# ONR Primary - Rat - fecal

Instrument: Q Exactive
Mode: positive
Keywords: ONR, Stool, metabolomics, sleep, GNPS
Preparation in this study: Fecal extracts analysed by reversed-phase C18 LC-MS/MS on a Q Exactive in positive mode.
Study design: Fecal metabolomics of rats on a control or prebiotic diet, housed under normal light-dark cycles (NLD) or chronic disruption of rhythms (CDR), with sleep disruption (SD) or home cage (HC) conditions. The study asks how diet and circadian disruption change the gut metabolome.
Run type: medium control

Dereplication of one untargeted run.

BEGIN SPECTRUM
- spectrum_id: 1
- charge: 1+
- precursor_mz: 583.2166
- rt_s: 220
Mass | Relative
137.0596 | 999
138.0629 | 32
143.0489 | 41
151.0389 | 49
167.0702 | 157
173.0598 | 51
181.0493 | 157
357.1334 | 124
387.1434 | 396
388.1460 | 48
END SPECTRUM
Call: Composition C31H35O11+; not identified further. Class: Furanoid lignans. Estimated probability 0.97.
Peak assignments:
  137.0596 C8H9O2+
  143.0489 C10H7O+
  151.0389 C8H7O3+
  167.0702 C9H11O3+
  173.0598 C11H9O2+
  181.0493 C9H9O4+
  357.1334 C20H21O6+
  387.1434 C21H23O7+

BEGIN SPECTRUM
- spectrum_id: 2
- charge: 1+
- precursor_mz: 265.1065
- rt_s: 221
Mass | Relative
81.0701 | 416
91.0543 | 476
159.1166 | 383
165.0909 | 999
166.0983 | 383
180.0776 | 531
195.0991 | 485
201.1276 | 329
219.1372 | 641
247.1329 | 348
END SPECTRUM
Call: Composition C14H17O5+; not identified further. Estimated probability 0.96.
Peak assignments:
  81.0701 C6H9+
  91.0543 C7H7+
  159.1166 C12H15+
  165.0909 C10H13O2+
  166.0983 C10H14O2+•
  180.0776 C10H12O3+•

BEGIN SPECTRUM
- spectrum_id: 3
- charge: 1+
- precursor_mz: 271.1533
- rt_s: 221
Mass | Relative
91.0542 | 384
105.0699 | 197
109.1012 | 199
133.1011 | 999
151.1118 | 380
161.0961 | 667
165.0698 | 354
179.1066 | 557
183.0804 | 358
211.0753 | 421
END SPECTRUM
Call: Composition C14H23O5+; not identified further. Estimated probability 0.99.
Peak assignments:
  91.0542 C7H7+
  105.0699 C8H9+
  109.1012 C8H13+
  133.1011 C10H13+
  151.1118 C10H15O+
  161.0961 C11H13O+
  179.1066 C11H15O2+ (C3H8O3 lost)
  183.0804 C13H11O+ (CH12O4 lost)

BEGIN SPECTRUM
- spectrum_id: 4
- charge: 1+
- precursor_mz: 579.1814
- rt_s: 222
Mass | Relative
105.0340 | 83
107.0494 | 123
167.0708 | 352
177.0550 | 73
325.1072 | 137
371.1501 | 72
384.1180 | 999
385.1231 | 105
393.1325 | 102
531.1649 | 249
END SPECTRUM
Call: Unassigned.

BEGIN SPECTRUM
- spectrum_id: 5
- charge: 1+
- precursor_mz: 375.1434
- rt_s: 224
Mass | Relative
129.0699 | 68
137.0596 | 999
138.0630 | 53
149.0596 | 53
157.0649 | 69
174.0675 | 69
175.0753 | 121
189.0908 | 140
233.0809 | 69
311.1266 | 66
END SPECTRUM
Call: Level 3: C20H22O7 | [M+H]+ | Nortrachelogenin or isomer | c1(OC)cc(CC2COC(=O)C2(O)Cc2ccc(O)c(OC)c2)ccc1O. (Furanoid lignans).
Peak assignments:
  129.0699 C10H9+
  137.0596 C8H9O2+
  149.0596 C9H9O2+
  157.0649 C11H9O+
  175.0753 C11H11O2+
  189.0908 C12H13O2+
  233.0809 C13H13O4+

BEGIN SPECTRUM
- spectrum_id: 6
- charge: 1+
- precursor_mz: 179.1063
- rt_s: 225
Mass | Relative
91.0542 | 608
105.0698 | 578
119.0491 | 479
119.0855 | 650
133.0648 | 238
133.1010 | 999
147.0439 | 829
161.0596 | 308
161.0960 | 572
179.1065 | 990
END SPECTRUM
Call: Composition C11H15O2+; not identified further. Estimated probability 1.00. Co-elutes with 3, which gives this ion as a fragment: possibly formed in the source.
Peak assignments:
  91.0542 C7H7+ (C4H8O2 lost)
  105.0698 C8H9+ (C3H6O2 lost)
  119.0491 C8H7O+ (C3H8O lost)
  119.0855 C9H11+ (C2H4O2 lost)
  133.0648 C9H9O+ (C2H6O lost)
  133.1010 C10H13+ (CH2O2 lost)
  161.0960 C11H13O+ (H2O lost)
  179.1065 precursor

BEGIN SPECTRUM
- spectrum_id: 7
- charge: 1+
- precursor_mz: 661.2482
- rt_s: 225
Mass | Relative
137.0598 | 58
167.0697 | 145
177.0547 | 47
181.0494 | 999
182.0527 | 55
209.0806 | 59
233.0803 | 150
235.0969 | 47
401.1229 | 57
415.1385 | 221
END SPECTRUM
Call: Likely formula C33H40O14 ([M+H]+, ion C33H41O14+). Class: Furanoid lignans. Estimated probability 0.99.
Peak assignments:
  137.0598 C8H9O2+
  167.0697 C9H11O3+
  177.0547 C10H9O3+
  181.0494 C9H9O4+
  209.0806 C11H13O4+
  233.0803 C13H13O4+
  235.0969 C13H15O4+
  401.1229 C21H21O8+
  415.1385 C22H23O8+

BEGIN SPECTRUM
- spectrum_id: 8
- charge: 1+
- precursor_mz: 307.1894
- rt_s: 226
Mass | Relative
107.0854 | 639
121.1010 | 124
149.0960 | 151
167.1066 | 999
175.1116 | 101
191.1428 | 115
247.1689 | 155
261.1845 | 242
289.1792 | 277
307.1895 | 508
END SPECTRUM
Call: Tentative composition C18H27O4+. Estimated probability 0.80.
Peak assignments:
  107.0854 C8H11+
  121.1010 C9H13+
  149.0960 C10H13O+
  167.1066 C10H15O2+
  175.1116 C12H15O+
  191.1428 C13H19O+
  247.1689 C16H23O2+ (C2H4O2 lost)
  261.1845 C17H25O2+ (CH2O2 lost)
  289.1792 C18H25O3+ (H2O lost)
  307.1895 precursor

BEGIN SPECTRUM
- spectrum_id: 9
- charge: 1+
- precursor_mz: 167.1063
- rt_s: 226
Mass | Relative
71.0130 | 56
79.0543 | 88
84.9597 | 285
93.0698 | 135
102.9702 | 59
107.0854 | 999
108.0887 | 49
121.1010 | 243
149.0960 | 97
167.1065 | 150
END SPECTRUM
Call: Composition C10H15O2+; not identified further. Estimated probability 1.00. Possibly an in-source product of 8.
Peak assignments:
  71.0130 C3H3O2+ (C7H12 lost)
  79.0543 C6H7+ (C4H8O2 lost)
  93.0698 C7H9+ (C3H6O2 lost)
  107.0854 C8H11+ (C2H4O2 lost)
  121.1010 C9H13+ (CH2O2 lost)
  149.0960 C10H13O+ (H2O lost)
  167.1065 precursor

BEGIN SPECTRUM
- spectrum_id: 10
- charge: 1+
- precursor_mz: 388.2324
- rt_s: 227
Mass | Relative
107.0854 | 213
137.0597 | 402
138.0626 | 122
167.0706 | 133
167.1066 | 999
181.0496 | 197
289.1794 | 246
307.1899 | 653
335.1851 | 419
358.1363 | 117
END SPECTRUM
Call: Likely formula C19H30O7 ([M+NH4]+, ion C19H34NO7+). Estimated probability 0.95.
Peak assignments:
  107.0854 C8H11+
  137.0597 C8H9O2+
  167.0706 C9H11O3+
  167.1066 C10H15O2+
  181.0496 C9H9O4+
  289.1794 C18H25O3+ (CH9NO4 lost)
  307.1899 C18H27O4+ (CH7NO3 lost)
  335.1851 C19H27O5+ (2 H2O + NH3 lost)

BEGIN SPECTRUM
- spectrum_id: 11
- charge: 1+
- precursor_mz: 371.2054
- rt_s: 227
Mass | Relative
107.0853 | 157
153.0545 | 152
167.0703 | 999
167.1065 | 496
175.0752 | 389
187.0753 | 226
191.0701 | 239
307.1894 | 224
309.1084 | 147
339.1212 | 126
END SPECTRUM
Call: Composition C19H31O7+; not identified further. Another ion of the same compound would help confirm this. Estimated probability 0.94.
Peak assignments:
  107.0853 C8H11+
  153.0545 C8H9O3+
  167.0703 C9H11O3+
  167.1065 C10H15O2+
  175.0752 C11H11O2+
  187.0753 C12H11O2+
  191.0701 C11H11O3+
  307.1894 C18H27O4+ (CH2O2 + H2O lost)

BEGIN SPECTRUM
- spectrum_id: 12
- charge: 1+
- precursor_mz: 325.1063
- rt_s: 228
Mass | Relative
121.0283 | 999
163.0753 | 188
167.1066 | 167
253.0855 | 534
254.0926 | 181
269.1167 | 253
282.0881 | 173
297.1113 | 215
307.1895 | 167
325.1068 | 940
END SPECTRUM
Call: Composition C19H17O5+; not identified further. Estimated probability 0.99.
Peak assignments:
  121.0283 C7H5O2+
  163.0753 C10H11O2+
  253.0855 C16H13O3+ (C3H4O2 lost)
  269.1167 C17H17O3+ (C2O2 lost)
  282.0881 C17H14O4+•
  297.1113 C18H17O4+ (CO lost)
  325.1068 precursor

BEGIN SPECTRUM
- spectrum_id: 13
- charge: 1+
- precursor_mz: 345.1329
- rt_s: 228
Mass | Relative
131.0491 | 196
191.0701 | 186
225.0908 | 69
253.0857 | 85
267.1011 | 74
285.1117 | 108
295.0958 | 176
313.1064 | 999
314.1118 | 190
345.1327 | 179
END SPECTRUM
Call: Composition C19H21O6+; not identified further. Estimated probability 0.99.
Peak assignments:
  131.0491 C9H7O+
  191.0701 C11H11O3+
  225.0908 C15H13O2+
  253.0857 C16H13O3+ (C3H8O3 lost)
  267.1011 C17H15O3+ (C2H6O3 lost)
  285.1117 C17H17O4+ (C2H4O2 lost)
  295.0958 C18H15O4+ (CH6O2 lost)
  313.1064 C18H17O5+ (CH4O lost)
  345.1327 precursor

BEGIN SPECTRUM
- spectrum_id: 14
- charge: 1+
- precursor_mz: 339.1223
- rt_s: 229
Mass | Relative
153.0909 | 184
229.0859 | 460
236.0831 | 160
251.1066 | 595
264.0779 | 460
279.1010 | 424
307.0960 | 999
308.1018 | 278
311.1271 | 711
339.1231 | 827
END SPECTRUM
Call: Composition C20H19O5+; not identified further. Estimated probability 1.00.
Peak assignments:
  153.0909 C9H13O2+
  229.0859 C14H13O3+
  236.0831 C16H12O2+•
  251.1066 C17H15O2+ (C3H4O3 lost)
  264.0779 C17H12O3+•
  279.1010 C18H15O3+ (C2H4O2 lost)
  307.0960 C19H15O4+ (CH4O lost)
  311.1271 C19H19O4+ (CO lost)
  339.1231 precursor

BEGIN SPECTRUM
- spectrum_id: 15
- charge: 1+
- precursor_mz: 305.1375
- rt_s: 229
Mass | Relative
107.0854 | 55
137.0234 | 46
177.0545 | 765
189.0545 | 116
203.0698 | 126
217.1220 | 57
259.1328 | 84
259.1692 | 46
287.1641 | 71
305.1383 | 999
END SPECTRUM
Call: Likely formula C17H20O5 ([M+H]+, ion C17H21O5+). Class: Prenol lipids. Estimated probability 0.96.
Peak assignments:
  107.0854 C8H11+
  137.0234 C7H5O3+
  177.0545 C10H9O3+
  189.0545 C11H9O3+
  203.0698 C12H11O3+
  217.1220 C14H17O2+ (C3H4O3 lost)
  259.1328 C16H19O3+ (CH2O2 lost)
  305.1383 precursor
Candidates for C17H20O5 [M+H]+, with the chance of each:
  CC1(C(=O)O)CCCC2(C)c3cc(O)c(O)cc3C(=O)CC12 (in silico) (9%)
  CC1(C(=O)O)CCCC2(C)c3ccc(O)c(O)c3C(=O)CC12 (in silico) (6%)
  something else (85%)

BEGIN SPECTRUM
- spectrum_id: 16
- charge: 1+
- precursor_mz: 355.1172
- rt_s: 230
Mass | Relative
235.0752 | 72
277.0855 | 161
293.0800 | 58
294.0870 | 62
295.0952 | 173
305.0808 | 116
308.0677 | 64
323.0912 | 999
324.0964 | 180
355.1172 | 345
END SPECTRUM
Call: Composition C20H19O6+; not identified further. Estimated probability 0.98.
Peak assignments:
  235.0752 C16H11O2+
  277.0855 C18H13O3+ (C2H6O3 lost)
  293.0800 C18H13O4+ (C2H6O2 lost)
  305.0808 C19H13O4+ (CH6O2 lost)
  323.0912 C19H15O5+ (CH4O lost)
  355.1172 precursor
Candidates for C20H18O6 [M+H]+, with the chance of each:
  COC1=C(c2ccc(O)cc2)C2(CO2)C(OC)(c2ccc(O)cc2)C1=O (10%)
  something else (90%)

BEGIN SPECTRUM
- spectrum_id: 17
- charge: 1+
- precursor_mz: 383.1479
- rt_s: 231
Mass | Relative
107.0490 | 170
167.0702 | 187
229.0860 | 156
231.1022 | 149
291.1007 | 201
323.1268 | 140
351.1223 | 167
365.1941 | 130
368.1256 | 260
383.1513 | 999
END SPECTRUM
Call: Not annotated.

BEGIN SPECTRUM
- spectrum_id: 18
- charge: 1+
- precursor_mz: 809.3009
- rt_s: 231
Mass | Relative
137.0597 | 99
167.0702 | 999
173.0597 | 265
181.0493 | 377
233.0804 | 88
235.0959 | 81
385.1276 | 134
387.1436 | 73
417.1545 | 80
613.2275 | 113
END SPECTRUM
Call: Likely formula C42H48O16 ([M+H]+, ion C42H49O16+). Estimated probability 0.94.
Peak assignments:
  137.0597 C8H9O2+
  167.0702 C9H11O3+
  173.0597 C11H9O2+
  181.0493 C9H9O4+
  233.0804 C13H13O4+
  235.0959 C13H15O4+
  385.1276 C21H21O7+
  387.1436 C21H23O7+
  417.1545 C22H25O8+
  613.2275 C32H37O12+

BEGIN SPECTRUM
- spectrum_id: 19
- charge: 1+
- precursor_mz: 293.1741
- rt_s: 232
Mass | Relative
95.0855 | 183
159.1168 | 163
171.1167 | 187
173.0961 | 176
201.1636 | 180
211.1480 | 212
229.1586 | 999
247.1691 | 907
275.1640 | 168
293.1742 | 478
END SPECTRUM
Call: Likely formula C17H24O4 ([M+H]+, ion C17H25O4+). Estimated probability 0.96.
Peak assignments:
  95.0855 C7H11+
  159.1168 C12H15+
  171.1167 C13H15+
  173.0961 C12H13O+
  201.1636 C15H21+ (C2H4O4 lost)
  211.1480 C16H19+ (CH6O4 lost)
  229.1586 C16H21O+ (CH2O2 + H2O lost)
  247.1691 C16H23O2+ (CH2O2 lost)
  275.1640 C17H23O3+ (H2O lost)
  293.1742 precursor
Candidates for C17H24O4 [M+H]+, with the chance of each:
  Aquilarabietic acid K, CC1(C(=O)O)CCCC2(C)C3CCC(=O)CC3C(=O)CC12 (40%)
  CC1(C(=O)O)CCCC2(C)C1CCC13OC1C(=O)CCC23 (6%)
  CC1(C(=O)O)CCCC2(C)C1CCC1=CC(=O)CCC12O (5%)
  something else (49%)

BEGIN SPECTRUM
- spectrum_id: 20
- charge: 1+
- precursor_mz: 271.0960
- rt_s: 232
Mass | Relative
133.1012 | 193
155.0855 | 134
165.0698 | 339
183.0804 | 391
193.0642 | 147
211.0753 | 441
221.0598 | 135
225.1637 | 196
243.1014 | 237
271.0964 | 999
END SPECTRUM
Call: Composition C16H15O4+; not identified further. Estimated probability 1.00.
Peak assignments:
  155.0855 C12H11+
  165.0698 C13H9+
  183.0804 C13H11O+ (C3H4O3 lost)
  193.0642 C14H9O+ (C2H6O3 lost)
  211.0753 C14H11O2+ (C2H4O2 lost)
  221.0598 C15H9O2+ (CH6O2 lost)
  243.1014 C15H15O3+ (CO lost)
  271.0964 precursor

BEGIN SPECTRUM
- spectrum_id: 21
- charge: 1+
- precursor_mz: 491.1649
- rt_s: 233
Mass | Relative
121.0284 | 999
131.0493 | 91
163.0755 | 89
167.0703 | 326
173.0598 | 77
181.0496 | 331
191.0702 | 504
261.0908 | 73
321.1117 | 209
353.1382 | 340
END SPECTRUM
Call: Unassigned.

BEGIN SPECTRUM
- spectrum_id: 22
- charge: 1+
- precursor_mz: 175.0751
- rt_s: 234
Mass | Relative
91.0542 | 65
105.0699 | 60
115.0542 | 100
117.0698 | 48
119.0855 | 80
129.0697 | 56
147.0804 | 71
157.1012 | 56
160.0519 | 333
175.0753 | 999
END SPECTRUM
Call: Composition C11H11O2+; not identified further. Estimated probability 1.00.
Peak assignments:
  91.0542 C7H7+ (C4H4O2 lost)
  105.0699 C8H9+ (C3H2O2 lost)
  115.0542 C9H7+ (C2H4O2 lost)
  117.0698 C9H9+ (C2H2O2 lost)
  119.0855 C9H11+ (C2O2 lost)
  129.0697 C10H9+ (CH2O2 lost)
  147.0804 C10H11O+ (CO lost)
  160.0519 C10H8O2+•
  175.0753 precursor

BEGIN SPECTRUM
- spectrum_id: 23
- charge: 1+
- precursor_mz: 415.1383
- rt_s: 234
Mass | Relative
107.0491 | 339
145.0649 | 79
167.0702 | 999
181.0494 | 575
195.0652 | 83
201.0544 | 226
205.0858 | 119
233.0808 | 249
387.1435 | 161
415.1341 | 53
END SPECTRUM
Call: Composition C22H23O8+; not identified further. Estimated probability 0.99.
Peak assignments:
  107.0491 C7H7O+
  145.0649 C10H9O+
  167.0702 C9H11O3+
  181.0494 C9H9O4+
  195.0652 C10H11O4+
  201.0544 C12H9O3+
  205.0858 C12H13O3+
  233.0808 C13H13O4+
  387.1435 C21H23O7+ (CO lost)
  415.1341 precursor
Candidates, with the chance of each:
  COc1cc(C=C(C=O)C(C=O)=Cc2cc(OC)c(O)c(OC)c2)cc(OC)c1O as [M+H]+ (19%)
  C=C(C(=O)c1cc(OC)c(O)c(OC)c1)C(CO)C(=O)c1cc(OC)c(O)c(OC)c1 as [M+H-H2O]+ (7%)
  COc1cc(C2OC(=O)C3C(c4cc(OC)c(O)c(OC)c4)OCC23)cc(OC)c1O as [M+H-H2O]+ (in silico) (4%)
  something else (70%)

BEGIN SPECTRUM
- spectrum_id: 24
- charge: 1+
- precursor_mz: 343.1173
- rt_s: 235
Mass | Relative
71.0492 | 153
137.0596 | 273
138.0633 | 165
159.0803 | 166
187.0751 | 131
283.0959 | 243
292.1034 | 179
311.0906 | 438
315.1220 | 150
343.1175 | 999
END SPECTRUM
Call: Composition C19H19O6+; not identified further. Estimated probability 0.99.
Peak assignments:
  71.0492 C4H7O+
  137.0596 C8H9O2+
  159.0803 C11H11O+
  187.0751 C12H11O2+
  283.0959 C17H15O4+ (C2H4O2 lost)
  311.0906 C18H15O5+ (CH4O lost)
  315.1220 C18H19O5+ (CO lost)
  343.1175 precursor

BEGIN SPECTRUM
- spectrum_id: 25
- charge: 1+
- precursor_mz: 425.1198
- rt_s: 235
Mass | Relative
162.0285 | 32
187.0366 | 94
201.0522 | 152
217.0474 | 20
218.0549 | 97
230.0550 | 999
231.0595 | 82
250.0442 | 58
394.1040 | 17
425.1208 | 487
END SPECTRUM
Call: Likely formula C21H22O8 ([M+Na]+, ion C21H22NaO8+). Class: Organooxygen compounds. Estimated probability 0.97.
Peak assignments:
  187.0366 C9H8NaO3+
  201.0522 C10H10NaO3+
  230.0550 C11H11NaO4+•
  425.1208 precursor
Candidates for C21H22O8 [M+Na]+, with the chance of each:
  COc1cc(C(=O)C(CO)Oc2c(OC)cc(C=CC=O)cc2OC)ccc1O (in silico) (20%)
  something else (80%)

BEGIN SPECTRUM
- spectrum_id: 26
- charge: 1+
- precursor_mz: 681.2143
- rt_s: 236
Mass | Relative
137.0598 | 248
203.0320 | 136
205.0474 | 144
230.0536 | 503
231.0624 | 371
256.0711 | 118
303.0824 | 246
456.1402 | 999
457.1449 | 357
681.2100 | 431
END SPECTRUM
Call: Likely formula C33H38O14 ([M+Na]+, ion C33H38NaO14+). Estimated probability 0.95.
Peak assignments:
  137.0598 C8H9O2+
  203.0320 C9H8NaO4+
  205.0474 C9H10NaO4+
  231.0624 C11H12NaO4+
  256.0711 C13H13NaO4+•
  681.2100 precursor

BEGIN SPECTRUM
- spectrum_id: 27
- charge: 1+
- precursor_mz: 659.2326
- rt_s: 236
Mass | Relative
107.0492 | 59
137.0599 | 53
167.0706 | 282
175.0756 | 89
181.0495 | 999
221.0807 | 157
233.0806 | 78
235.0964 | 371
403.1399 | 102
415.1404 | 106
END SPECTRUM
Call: Likely formula C33H38O14 ([M+H]+, ion C33H39O14+). Class: Furanoid lignans. Estimated probability 0.97.
Peak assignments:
  107.0492 C7H7O+
  137.0599 C8H9O2+
  167.0706 C9H11O3+
  175.0756 C11H11O2+
  181.0495 C9H9O4+
  221.0807 C12H13O4+
  233.0806 C13H13O4+
  235.0964 C13H15O4+
  403.1399 C21H23O8+

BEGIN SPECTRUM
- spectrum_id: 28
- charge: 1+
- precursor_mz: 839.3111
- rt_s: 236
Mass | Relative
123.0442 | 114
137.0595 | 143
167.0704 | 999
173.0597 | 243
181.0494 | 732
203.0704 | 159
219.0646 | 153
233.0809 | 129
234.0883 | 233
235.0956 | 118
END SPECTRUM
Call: Composition C43H51O17+; not identified further. Estimated probability 0.93.
Peak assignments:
  123.0442 C7H7O2+
  137.0595 C8H9O2+
  167.0704 C9H11O3+
  173.0597 C11H9O2+
  181.0494 C9H9O4+
  203.0704 C12H11O3+
  219.0646 C12H11O4+
  233.0809 C13H13O4+
  234.0883 C13H14O4+•
  235.0956 C13H15O4+

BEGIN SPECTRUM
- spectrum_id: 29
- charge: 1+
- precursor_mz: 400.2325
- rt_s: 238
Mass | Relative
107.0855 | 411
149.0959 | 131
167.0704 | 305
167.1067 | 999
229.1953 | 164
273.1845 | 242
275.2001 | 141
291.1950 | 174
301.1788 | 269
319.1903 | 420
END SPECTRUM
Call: Likely formula C20H30O7 ([M+NH4]+, ion C20H34NO7+). Estimated probability 0.95.
Peak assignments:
  107.0855 C8H11+
  149.0959 C10H13O+
  167.0704 C9H11O3+
  167.1067 C10H15O2+
  229.1953 C17H25+
  273.1845 C18H25O2+
  275.2001 C18H27O2+
  291.1950 C18H27O3+
  301.1788 C19H25O3+ (CH9NO4 lost)
  319.1903 C19H27O4+ (CH7NO3 lost)

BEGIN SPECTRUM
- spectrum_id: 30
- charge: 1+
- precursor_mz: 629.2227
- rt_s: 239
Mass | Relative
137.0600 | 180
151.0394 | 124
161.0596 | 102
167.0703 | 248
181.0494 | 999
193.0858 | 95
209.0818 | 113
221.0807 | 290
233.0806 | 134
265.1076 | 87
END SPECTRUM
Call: Likely formula C32H36O13 ([M+H]+, ion C32H37O13+). Class: Furanoid lignans. Estimated probability 0.93.
Peak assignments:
  137.0600 C8H9O2+
  151.0394 C8H7O3+
  161.0596 C10H9O2+
  167.0703 C9H11O3+
  181.0494 C9H9O4+
  193.0858 C11H13O3+
  209.0818 C11H13O4+
  221.0807 C12H13O4+
  233.0806 C13H13O4+
  265.1076 C14H17O5+

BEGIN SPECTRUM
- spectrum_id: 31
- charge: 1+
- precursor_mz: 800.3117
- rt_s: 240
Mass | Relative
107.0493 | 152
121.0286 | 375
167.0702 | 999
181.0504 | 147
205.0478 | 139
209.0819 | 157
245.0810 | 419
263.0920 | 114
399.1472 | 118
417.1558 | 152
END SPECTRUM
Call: Likely formula C40H46O16 ([M+NH4]+, ion C40H50NO16+). Estimated probability 0.92.
Peak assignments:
  107.0493 C7H7O+
  121.0286 C7H5O2+
  167.0702 C9H11O3+
  181.0504 C9H9O4+
  245.0810 C14H13O4+
  263.0920 C14H15O5+
  399.1472 C25H21NO4+•
  417.1558 C22H25O8+
Candidates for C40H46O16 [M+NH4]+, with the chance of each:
  G b S r S acetate, COc1cc(C(OC(C)=O)C(COC(C)=O)Oc2c(OC)cc(C3OCC4C(c5cc(OC)c(OC(C)=O)c(OC)c5)OCC34)cc2OC)ccc1OC(C)=O (15%)
  COc1cc(C2OCC3C(c4cc(OC)c(OC(COC(C)=O)C(OC(C)=O)c5cc(OC)c(OC(C)=O)c(OC)c5)c(OC)c4)OCC23)ccc1OC(C)=O (in silico) (3%)
  something else (82%)

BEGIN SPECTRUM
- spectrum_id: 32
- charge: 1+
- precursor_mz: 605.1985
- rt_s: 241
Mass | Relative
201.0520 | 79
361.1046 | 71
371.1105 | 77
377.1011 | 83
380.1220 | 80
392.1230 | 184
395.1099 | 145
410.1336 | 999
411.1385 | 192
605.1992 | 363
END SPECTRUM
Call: Likely formula C31H34O11 ([M+Na]+, ion C31H34NaO11+). Estimated probability 0.99.
Peak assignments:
  201.0520 C10H10NaO3+
  361.1046 C20H18NaO5+
  371.1105 C18H20NaO7+
  377.1011 C22H17O6+
  392.1230 C21H21NaO6+•
  395.1099 C20H20NaO7+
  410.1336 C21H23NaO7+•
  605.1992 precursor
Candidates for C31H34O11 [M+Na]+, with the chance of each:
  COc1cc(C(=O)C(CO)Oc2c(OC)cc(C3Oc4c(OC)cc(C=CCO)cc4C3CO)cc2OC)ccc1O (in silico) (18%)
  something else (82%)

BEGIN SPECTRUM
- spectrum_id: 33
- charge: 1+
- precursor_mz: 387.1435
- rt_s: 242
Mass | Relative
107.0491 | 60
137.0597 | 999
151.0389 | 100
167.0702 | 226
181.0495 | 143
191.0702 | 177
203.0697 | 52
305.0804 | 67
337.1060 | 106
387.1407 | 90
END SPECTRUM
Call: Composition C21H23O7+; not identified further. Estimated probability 1.00.
Peak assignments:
  107.0491 C7H7O+
  137.0597 C8H9O2+
  151.0389 C8H7O3+
  167.0702 C9H11O3+
  181.0495 C9H9O4+
  191.0702 C11H11O3+
  203.0697 C12H11O3+
  305.0804 C19H13O4+ (C2H10O3 lost)
  337.1060 C20H17O5+ (CH6O2 lost)
  387.1407 precursor

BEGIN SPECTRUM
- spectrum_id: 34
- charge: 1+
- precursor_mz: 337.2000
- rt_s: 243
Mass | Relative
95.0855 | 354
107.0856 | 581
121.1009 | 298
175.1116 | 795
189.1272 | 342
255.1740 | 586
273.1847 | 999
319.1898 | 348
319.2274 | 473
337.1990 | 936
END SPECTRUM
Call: Composition C19H29O5+; not identified further. Estimated probability 1.00.
Peak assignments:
  95.0855 C7H11+
  107.0856 C8H11+
  121.1009 C9H13+
  175.1116 C12H15O+
  189.1272 C13H17O+
  255.1740 C18H23O+ (CH6O4 lost)
  273.1847 C18H25O2+ (CH2O2 + H2O lost)
  319.1898 C19H27O4+ (H2O lost)
  337.1990 precursor

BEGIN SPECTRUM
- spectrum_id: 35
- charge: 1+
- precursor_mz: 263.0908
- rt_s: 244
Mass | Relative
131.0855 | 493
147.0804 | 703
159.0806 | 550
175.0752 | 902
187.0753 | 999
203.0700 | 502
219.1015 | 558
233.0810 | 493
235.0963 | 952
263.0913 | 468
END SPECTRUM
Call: Composition C14H15O5+; not identified further. Estimated probability 1.00.
Peak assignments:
  131.0855 C10H11+
  147.0804 C10H11O+
  159.0806 C11H11O+
  175.0752 C11H11O2+ (C3H4O3 lost)
  187.0753 C12H11O2+ (C2H4O3 lost)
  203.0700 C12H11O3+ (C2H4O2 lost)
  219.1015 C13H15O3+ (CO2 lost)
  233.0810 C13H13O4+ (CH2O lost)
  235.0963 C13H15O4+ (CO lost)
  263.0913 precursor

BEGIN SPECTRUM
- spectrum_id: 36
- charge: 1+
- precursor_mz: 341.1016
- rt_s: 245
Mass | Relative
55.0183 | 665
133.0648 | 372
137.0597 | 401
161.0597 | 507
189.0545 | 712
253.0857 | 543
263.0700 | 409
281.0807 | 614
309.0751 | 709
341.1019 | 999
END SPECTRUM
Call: Composition C19H17O6+; not identified further. Estimated probability 1.00.
Peak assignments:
  55.0183 C3H3O+
  133.0648 C9H9O+
  137.0597 C8H9O2+
  161.0597 C10H9O2+
  189.0545 C11H9O3+
  253.0857 C16H13O3+ (C3H4O3 lost)
  263.0700 C17H11O3+ (C2H6O3 lost)
  281.0807 C17H13O4+ (C2H4O2 lost)
  309.0751 C18H13O5+ (CH4O lost)
  341.1019 precursor

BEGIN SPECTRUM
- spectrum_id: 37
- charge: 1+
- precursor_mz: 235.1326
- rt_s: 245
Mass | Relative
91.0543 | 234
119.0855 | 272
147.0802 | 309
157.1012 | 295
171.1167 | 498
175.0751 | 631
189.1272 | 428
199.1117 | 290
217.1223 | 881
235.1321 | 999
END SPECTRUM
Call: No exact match. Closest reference: a known compound, C=C1C(=O)OC2C1CCC(C)C(CCC(=O)O)C2(C)O ([M+H-2H2O]+ 247.1329), shifted by -12.0000 (-C). Ion formula C14H19O3+. Treat the relationship as a lead only.
Peak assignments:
  91.0543 C7H7+
  119.0855 C9H11+
  147.0802 C10H11O+ (C4H8O2 lost)
  157.1012 C12H13+ (C2H6O3 lost)
  171.1167 C13H15+ (CH2O2 + H2O lost)
  175.0751 C11H11O2+ (C3H8O lost)
  189.1272 C13H17O+ (CH2O2 lost)
  199.1117 C14H15O+ (2 H2O lost)
  217.1223 C14H17O2+ (H2O lost)
  235.1321 precursor

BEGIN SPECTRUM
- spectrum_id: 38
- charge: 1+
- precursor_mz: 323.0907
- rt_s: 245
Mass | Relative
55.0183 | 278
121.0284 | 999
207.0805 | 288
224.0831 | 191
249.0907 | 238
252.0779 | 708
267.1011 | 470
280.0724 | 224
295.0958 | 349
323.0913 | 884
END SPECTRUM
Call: Composition C19H15O5+; not identified further. Estimated probability 0.99.
Peak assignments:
  55.0183 C3H3O+
  121.0284 C7H5O2+
  207.0805 C15H11O+
  224.0831 C15H12O2+•
  249.0907 C17H13O2+ (C2H2O3 lost)
  252.0779 C16H12O3+•
  267.1011 C17H15O3+ (C2O2 lost)
  280.0724 C17H12O4+•
  295.0958 C18H15O4+ (CO lost)
  323.0913 precursor
